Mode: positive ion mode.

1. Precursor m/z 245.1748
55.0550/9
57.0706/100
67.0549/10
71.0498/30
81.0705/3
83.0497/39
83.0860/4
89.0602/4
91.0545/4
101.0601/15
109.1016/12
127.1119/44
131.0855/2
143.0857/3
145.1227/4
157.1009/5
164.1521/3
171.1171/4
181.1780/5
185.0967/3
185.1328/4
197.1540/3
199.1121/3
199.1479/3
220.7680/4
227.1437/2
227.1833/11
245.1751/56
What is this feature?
The ion is C13H25O4+. Likely class: Fatty Acyls. Retention 405 s.
Annotated peaks: 55.0550 C4H7+ | 57.0706 C4H9+ | 67.0549 C5H7+ | 71.0498 C4H7O+ | 83.0497 C5H7O+ | 89.0602 C4H9O2+ | 101.0601 C5H9O2+ | 109.1016 C8H13+ | 127.1119 C8H15O+ | 145.1227 C8H17O2+ | 157.1009 C12H13+ (loss of CH12O4) | 245.1751 C13H25O4+ (precursor)

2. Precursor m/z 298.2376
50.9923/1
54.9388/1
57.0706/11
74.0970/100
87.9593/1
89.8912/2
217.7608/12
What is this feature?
The ion is C17H32NO3+. Retention 413 s.
Annotated peaks: 57.0706 C4H9+ | 74.0970 C4H12N+

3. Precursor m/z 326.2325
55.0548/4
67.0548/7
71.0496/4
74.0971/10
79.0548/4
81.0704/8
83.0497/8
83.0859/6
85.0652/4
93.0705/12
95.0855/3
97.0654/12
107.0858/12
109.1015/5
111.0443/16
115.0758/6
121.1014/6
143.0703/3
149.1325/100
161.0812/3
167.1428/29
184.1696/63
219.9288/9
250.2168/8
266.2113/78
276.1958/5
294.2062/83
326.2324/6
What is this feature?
The ion is C18H32NO4+. Retention 449 s.
Annotated peaks: 67.0548 C5H7+ | 71.0496 C4H7O+ | 74.0971 C4H12N+ | 81.0704 C6H9+ | 83.0497 C5H7O+ | 83.0859 C6H11+ | 85.0652 C5H9O+ | 93.0705 C7H9+ | 97.0654 C6H9O+ | 107.0858 C8H11+ | 109.1015 C8H13+ | 111.0443 C6H7O2+ | 115.0758 C6H11O2+ | 121.1014 C9H13+ | 149.1325 C11H17+ | 167.1428 C11H19O+ | 184.1696 C11H22NO+ | 250.2168 C16H28NO+ (loss of C2H4O3) | 266.2113 C16H28NO2+ (loss of C2H4O2) | 276.1958 C17H26NO2+ (loss of CH6O2) | 294.2062 C17H28NO3+ (loss of CH4O) | 326.2324 C18H32NO4+ (precursor)

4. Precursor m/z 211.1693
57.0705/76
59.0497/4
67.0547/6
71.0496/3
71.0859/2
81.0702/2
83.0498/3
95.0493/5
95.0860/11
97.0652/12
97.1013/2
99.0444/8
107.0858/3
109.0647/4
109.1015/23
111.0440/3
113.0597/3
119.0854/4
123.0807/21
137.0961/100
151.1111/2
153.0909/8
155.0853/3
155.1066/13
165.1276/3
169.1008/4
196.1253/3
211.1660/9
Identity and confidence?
Ion C13H23O2+, likely [M+H]+ of C13H22O2; structure open. Retention 465 s.
Annotated peaks: 57.0705 C4H9+ | 59.0497 C3H7O+ | 67.0547 C5H7+ | 95.0493 C6H7O+ | 95.0860 C7H11+ | 97.0652 C6H9O+ | 99.0444 C5H7O2+ | 109.0647 C7H9O+ | 109.1015 C8H13+ | 123.0807 C8H11O+ (loss of C5H12O) | 137.0961 C9H13O+ (loss of C4H10O) | 153.0909 C9H13O2+ (loss of C4H10) | 155.1066 C9H15O2+ (loss of C4H8)

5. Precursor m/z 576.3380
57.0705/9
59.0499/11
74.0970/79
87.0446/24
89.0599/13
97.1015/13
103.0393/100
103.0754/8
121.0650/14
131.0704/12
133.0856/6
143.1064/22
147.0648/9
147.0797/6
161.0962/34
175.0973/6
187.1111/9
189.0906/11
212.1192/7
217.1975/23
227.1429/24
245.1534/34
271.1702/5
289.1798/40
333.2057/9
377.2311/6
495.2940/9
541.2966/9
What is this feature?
The ion is C28H50NO11+. Retention 469 s.
Annotated peaks: 57.0705 C4H9+ | 59.0499 C3H7O+ | 87.0446 C4H7O2+ | 89.0599 C4H9O2+ | 97.1015 C7H13+ | 103.0393 C4H7O3+ | 103.0754 C5H11O2+ | 121.0650 C8H9O+ | 131.0704 C6H11O3+ | 133.0856 C6H13O3+ | 143.1064 C8H15O2+ | 147.0648 C6H11O4+ | 161.0962 C11H13O+ | 175.0973 C8H15O4+ | 189.0906 C12H13O2+ | 227.1429 C16H19O+ | 245.1534 C16H21O2+ | 271.1702 C18H23O2+ | 289.1798 C18H25O3+

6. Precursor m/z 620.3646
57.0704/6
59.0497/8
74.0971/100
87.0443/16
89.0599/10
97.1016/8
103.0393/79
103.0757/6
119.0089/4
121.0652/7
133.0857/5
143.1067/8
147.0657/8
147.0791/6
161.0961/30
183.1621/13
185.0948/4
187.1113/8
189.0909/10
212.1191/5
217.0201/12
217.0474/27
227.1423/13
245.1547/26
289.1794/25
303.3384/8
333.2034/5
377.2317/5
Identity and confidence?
The ion is C30H54NO12+. Likely class: Benzene and substituted derivatives. Retention 472 s.
Annotated peaks: 57.0704 C4H9+ | 59.0497 C3H7O+ | 87.0443 C4H7O2+ | 89.0599 C4H9O2+ | 97.1016 C7H13+ | 103.0393 C4H7O3+ | 103.0757 C5H11O2+ | 121.0652 C8H9O+ | 133.0857 C6H13O3+ | 143.1067 C8H15O2+ | 147.0657 C6H11O4+ | 161.0961 C11H13O+ | 187.1113 C13H15O+ | 189.0909 C12H13O2+ | 217.0201 C4H9O10+ | 245.1547 C16H21O2+

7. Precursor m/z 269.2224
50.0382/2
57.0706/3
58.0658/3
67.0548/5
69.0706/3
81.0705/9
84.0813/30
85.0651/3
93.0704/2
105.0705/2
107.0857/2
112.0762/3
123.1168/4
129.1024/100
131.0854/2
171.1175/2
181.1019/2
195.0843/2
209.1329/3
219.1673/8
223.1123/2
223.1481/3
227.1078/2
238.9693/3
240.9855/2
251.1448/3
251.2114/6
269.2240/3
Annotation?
The ion is C15H29N2O2+. Likely class: Carboxylic acids and derivatives. Retention 484 s.
Possible structures (probability): Caprolactin A, CC(C)CCCCCC(=O)NC1CCCCNC1=O as [M+H]+ 11% | Lys-C9:0, CCCCCCCCC(=O)NC(CCCCN)C(=O)O as [M+H-H2O]+ (in silico) 10% | Caprolactin B, CCC(C)CCCCC(=O)NC1CCCCNC1=O as [M+H]+ 4% | not listed 75%
Annotated peaks: 67.0548 C5H7+ | 81.0705 C6H9+ | 84.0813 C5H10N+ | 123.1168 C9H15+ | 129.1024 C6H13N2O+ | 269.2240 C15H29N2O2+ (precursor)

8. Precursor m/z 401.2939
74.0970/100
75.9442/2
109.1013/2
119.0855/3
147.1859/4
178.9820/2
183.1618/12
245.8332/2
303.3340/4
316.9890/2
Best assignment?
No annotation. Retention 500 s.

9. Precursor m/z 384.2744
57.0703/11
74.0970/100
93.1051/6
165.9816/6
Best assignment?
The ion is C21H38NO5+. Retention 502 s.
Annotated peaks: 57.0703 C4H9+ | 74.0970 C4H12N+

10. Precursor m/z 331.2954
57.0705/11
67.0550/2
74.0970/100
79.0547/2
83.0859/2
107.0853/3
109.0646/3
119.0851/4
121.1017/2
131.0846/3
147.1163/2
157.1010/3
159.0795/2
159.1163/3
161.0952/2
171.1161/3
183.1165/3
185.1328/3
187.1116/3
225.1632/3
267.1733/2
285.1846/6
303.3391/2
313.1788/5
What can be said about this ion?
The ion is C18H39N2O3+. Another ion of the same compound would help confirm this. Retention 508 s.
Annotated peaks: 57.0705 C4H9+ | 74.0970 C4H12N+

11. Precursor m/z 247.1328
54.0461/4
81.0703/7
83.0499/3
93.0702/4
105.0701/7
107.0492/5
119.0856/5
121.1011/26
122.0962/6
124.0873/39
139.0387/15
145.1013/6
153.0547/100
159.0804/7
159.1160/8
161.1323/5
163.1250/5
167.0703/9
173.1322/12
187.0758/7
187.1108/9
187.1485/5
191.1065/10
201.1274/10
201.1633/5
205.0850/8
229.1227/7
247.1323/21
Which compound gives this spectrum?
The ion is C15H19O3+. Retention 547 s.
Annotated peaks: 81.0703 C6H9+ | 105.0701 C8H9+ | 107.0492 C7H7O+ | 119.0856 C9H11+ | 121.1011 C9H13+ | 139.0387 C7H7O3+ | 145.1013 C11H13+ | 153.0547 C8H9O3+ (loss of C7H10) | 159.0804 C11H11O+ (loss of C4H8O2) | 161.1323 C12H17+ (loss of C3H2O3) | 167.0703 C9H11O3+ (loss of C6H8) | 173.1322 C13H17+ (loss of C2H2O3) | 187.0758 C12H11O2+ (loss of C3H8O) | 191.1065 C12H15O2+ (loss of C3H4O) | 201.1274 C14H17O+ (loss of CH2O2) | 229.1227 C15H17O2+ (loss of H2O) | 247.1323 C15H19O3+ (precursor)

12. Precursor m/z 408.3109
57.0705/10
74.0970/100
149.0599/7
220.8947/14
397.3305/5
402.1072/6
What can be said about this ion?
The ion is C24H42NO4+. Retention 571 s.
Annotated peaks: 57.0705 C4H9+ | 149.0599 C9H9O2+

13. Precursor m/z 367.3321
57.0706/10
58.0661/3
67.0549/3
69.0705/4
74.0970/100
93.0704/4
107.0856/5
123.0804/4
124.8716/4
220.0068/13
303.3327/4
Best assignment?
The ion is C22H43N2O2+. Retention 586 s.
Annotated peaks: 57.0706 C4H9+ | 69.0705 C5H9+ | 74.0970 C4H12N+ | 93.0704 C7H9+ | 107.0856 C8H11+

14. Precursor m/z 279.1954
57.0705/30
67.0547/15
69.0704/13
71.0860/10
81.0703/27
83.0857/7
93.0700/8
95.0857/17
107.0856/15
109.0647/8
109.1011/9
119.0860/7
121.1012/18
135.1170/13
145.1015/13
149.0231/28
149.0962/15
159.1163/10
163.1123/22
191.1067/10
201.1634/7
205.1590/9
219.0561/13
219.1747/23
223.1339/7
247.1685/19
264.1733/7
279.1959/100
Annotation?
The ion is C17H27O3+. Retention 589 s.
Annotated peaks: 57.0705 C4H9+ | 67.0547 C5H7+ | 69.0704 C5H9+ | 71.0860 C5H11+ | 81.0703 C6H9+ | 83.0857 C6H11+ | 93.0700 C7H9+ | 95.0857 C7H11+ | 107.0856 C8H11+ | 109.0647 C7H9O+ | 109.1011 C8H13+ | 119.0860 C9H11+ | 121.1012 C9H13+ | 135.1170 C10H15+ | 145.1015 C11H13+ | 149.0962 C10H13O+ | 159.1163 C12H15+ | 163.1123 C11H15O+ | 191.1067 C12H15O2+ (loss of C5H12O) | 201.1634 C15H21+ (loss of C2H6O3) | 205.1590 C14H21O+ (loss of C3H6O2) | 219.1747 C15H23O+ (loss of C2H4O2) | 223.1339 C13H19O3+ (loss of C4H8) | 264.1733 C16H24O3+• | 279.1959 C17H27O3+ (precursor)

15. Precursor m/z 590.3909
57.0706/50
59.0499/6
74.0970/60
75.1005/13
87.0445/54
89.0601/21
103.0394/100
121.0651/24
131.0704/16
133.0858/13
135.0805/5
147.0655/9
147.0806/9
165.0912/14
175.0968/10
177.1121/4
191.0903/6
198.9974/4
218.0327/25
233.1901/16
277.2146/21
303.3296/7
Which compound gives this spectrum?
The ion is C30H56NO10+. Likely class: Benzene and substituted derivatives. Retention 602 s.
Annotated peaks: 57.0706 C4H9+ | 59.0499 C3H7O+ | 87.0445 C4H7O2+ | 89.0601 C4H9O2+ | 103.0394 C4H7O3+ | 121.0651 C8H9O+ | 131.0704 C6H11O3+ | 133.0858 C6H13O3+ | 135.0805 C9H11O+ | 147.0655 C6H11O4+ | 147.0806 C10H11O+ | 165.0912 C10H13O2+ | 175.0968 C8H15O4+ | 177.1121 C8H17O4+ | 233.1901 C16H25O+

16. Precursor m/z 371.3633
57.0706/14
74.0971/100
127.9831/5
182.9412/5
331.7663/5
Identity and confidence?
The ion is C22H47N2O2+. Retention 611 s.
Annotated peaks: 57.0706 C4H9+ | 74.0971 C4H12N+

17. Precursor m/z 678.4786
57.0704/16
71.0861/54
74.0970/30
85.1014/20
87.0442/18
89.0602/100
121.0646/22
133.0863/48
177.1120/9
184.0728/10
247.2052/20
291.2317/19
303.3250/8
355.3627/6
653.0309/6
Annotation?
The ion is C35H68NO11+. Likely class: Phenol ethers. Retention 615 s.
Annotated peaks: 57.0704 C4H9+ | 71.0861 C5H11+ | 85.1014 C6H13+ | 87.0442 C4H7O2+ | 89.0602 C4H9O2+ | 121.0646 C8H9O+ | 133.0863 C6H13O3+ | 177.1120 C8H17O4+ | 184.0728 C9H12O4+• | 291.2317 C19H31O2+

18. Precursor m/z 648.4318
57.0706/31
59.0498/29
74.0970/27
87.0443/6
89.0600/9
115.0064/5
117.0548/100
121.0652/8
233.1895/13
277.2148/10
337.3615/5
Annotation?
The ion is C33H62NO11+. Likely class: Benzene and substituted derivatives. Retention 619 s.
Annotated peaks: 57.0706 C4H9+ | 59.0498 C3H7O+ | 87.0443 C4H7O2+ | 89.0600 C4H9O2+ | 117.0548 C5H9O3+ | 121.0652 C8H9O+

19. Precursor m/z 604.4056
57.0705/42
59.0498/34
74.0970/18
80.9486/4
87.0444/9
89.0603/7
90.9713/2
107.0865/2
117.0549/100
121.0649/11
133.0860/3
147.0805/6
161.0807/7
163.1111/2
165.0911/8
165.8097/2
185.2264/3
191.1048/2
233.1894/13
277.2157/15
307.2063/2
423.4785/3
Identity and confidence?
Ion C31H58NO10+, likely [M+NH4]+ of C31H54O10; structure open. Likely class: Benzene and substituted derivatives. Retention 620 s.
Possible structures for C31H54O10 [M+NH4]+ (probability): COC(=O)COCCOCCOCCOCCOCCOCCOCCOc1ccc(C(C)(C)CC(C)(C)C)cc1 (in silico) 17% | CCCCCCCCc1ccc(OCCOCCOCCOCCOCCOCCOCCOCC(=O)OC)cc1 10% | not listed 73%
Annotated peaks: 57.0705 C4H9+ | 59.0498 C3H7O+ | 87.0444 C4H7O2+ | 89.0603 C4H9O2+ | 117.0549 C5H9O3+ | 121.0649 C8H9O+ | 147.0805 C10H11O+ | 161.0807 C7H13O4+ | 165.0911 C10H13O2+

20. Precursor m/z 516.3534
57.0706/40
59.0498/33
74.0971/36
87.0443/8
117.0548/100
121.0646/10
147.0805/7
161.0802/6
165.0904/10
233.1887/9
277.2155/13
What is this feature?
The ion is C27H50NO8+. Likely class: Benzene and substituted derivatives. Retention 624 s.
Annotated peaks: 57.0706 C4H9+ | 59.0498 C3H7O+ | 87.0443 C4H7O2+ | 117.0548 C5H9O3+ | 121.0646 C8H9O+ | 147.0805 C10H11O+

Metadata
Source given for the study: environmental samples
Acquired on: Q Exactive
Method: LC-MS/MS positive mode, Q Exactive
Material: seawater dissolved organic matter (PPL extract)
Setting: shipboard incubation experiment
Study: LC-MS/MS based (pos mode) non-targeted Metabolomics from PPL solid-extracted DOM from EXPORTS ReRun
